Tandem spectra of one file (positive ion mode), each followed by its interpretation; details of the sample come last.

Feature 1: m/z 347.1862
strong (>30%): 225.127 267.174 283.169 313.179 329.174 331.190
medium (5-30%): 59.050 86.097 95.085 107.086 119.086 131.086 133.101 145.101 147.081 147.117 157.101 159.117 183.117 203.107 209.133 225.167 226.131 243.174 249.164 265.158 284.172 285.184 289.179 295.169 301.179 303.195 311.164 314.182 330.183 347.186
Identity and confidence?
Ion formula probably C20H27O5+. Estimated probability 0.80. Eluted at 2.9 min.
Assigned peaks: 59.050 C3H7O+; 95.085 C7H11+; 107.086 C8H11+; 119.086 C9H11+; 131.086 C10H11+; 133.101 C10H13+; 145.101 C11H13+; 147.081 C10H11O+; 147.117 C11H15+; 157.101 C12H13+; 159.117 C12H15+; 183.117 C14H15+; 203.107 C13H15O2+; 209.133 C16H17+; 225.127 C16H17O+; 243.174 C17H23O+; 249.164 C19H21+ (CH6O5 lost); 265.158 C19H21O+ (CH6O4 lost); 267.174 C19H23O+ (CH4O4 lost); 283.169 C19H23O2+ (CH2O2 + H2O lost); 285.184 C19H25O2+ (CH2O3 lost); 289.179 C18H25O3+ (C2H2O2 lost); 301.179 C19H25O3+ (CH2O2 lost); 303.195 C19H27O3+ (CO2 lost); 311.164 C20H23O3+ (2 H2O lost); 329.174 C20H25O4+ (H2O lost); 347.186 precursor

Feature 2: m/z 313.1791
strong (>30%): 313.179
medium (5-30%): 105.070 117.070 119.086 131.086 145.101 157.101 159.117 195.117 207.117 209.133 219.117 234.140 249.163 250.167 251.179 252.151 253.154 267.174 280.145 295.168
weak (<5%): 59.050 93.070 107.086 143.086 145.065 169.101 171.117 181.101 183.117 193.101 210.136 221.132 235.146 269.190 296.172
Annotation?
Composition C20H25O3+; not identified further. Estimated probability 1.00. Eluted at 2.9 min.
Assigned peaks: 59.050 C3H7O+; 93.070 C7H9+; 105.070 C8H9+; 107.086 C8H11+; 117.070 C9H9+; 119.086 C9H11+; 131.086 C10H11+; 143.086 C11H11+; 145.065 C10H9O+; 145.101 C11H13+; 157.101 C12H13+; 159.117 C12H15+; 169.101 C13H13+; 171.117 C13H15+; 181.101 C14H13+; 183.117 C14H15+; 193.101 C15H13+; 195.117 C15H15+; 207.117 C16H15+; 209.133 C16H17+; 219.117 C17H15+ (C3H10O3 lost); 221.132 C17H17+ (C3H8O3 lost); 249.163 C19H21+ (CH2O2 + H2O lost); 251.179 C19H23+ (CH2O3 lost); 267.174 C19H23O+ (CH2O2 lost); 269.190 C19H25O+ (CO2 lost); 295.168 C20H23O2+ (H2O lost); 313.179 precursor

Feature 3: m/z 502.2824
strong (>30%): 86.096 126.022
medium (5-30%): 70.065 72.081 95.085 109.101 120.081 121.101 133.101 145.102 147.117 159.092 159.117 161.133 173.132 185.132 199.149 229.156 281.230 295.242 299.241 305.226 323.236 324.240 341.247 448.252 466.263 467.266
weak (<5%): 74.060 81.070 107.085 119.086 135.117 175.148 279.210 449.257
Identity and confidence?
C25H44NO7S+; most likely C25H43NO7S as [M+H]+. No structure assigned. Likely class: Steroids and steroid derivatives. Estimated probability 0.97. Eluted at 2.9 min.
Assigned peaks: 70.065 C4H8N+; 72.081 C4H10N+; 74.060 C3H8NO+; 81.070 C6H9+; 86.096 C5H12N+; 95.085 C7H11+; 107.085 C8H11+; 109.101 C8H13+; 119.086 C9H11+; 120.081 C8H10N+; 121.101 C9H13+; 126.022 C2H8NO3S+; 133.101 C10H13+; 135.117 C10H15+; 145.102 C11H13+; 147.117 C11H15+; 159.117 C12H15+; 161.133 C12H17+; 173.132 C13H17+; 175.148 C13H19+; 185.132 C14H17+; 199.149 C15H19+; 281.230 C18H33S+; 295.242 C22H31+; 299.241 C18H35OS+; 305.226 C23H29+; 323.236 C23H31O+; 341.247 C23H33O2+; 448.252 C25H38NO4S+ (3 H2O lost); 466.263 C25H40NO5S+ (2 H2O lost)
Possible structures for C25H43NO7S [M+H]+ (probability): CC(CC(=O)NCCS(=O)(=O)O)C1CCC2C3C(O)C(O)C4CC(O)CCC4(C)C3CCC12C (in silico), p=0.13; CC(CC(=O)NCCS(=O)(=O)O)C1CCC2C3C(O)CC4CC(O)CCC4(C)C3CC(O)C12C, p=0.06; CC12CCC(O)CC1CC(O)C1C2CCC2(C)C(C(CO)CC(=O)NCCS(=O)(=O)O)CCC12 (in silico), p=0.03; none of these, p=0.78

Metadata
Sample origin: Mus musculus
Instrument: Q Exactive
Preparation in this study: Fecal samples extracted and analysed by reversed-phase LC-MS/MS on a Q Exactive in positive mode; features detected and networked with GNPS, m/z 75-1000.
Sample metadata: treatment: air (control); method: RPLC positive mode Q Exactive; medium: high-fat diet; material: feces; time: age 13.5 weeks; health: healthy; genotype: Ldlr knockout
Data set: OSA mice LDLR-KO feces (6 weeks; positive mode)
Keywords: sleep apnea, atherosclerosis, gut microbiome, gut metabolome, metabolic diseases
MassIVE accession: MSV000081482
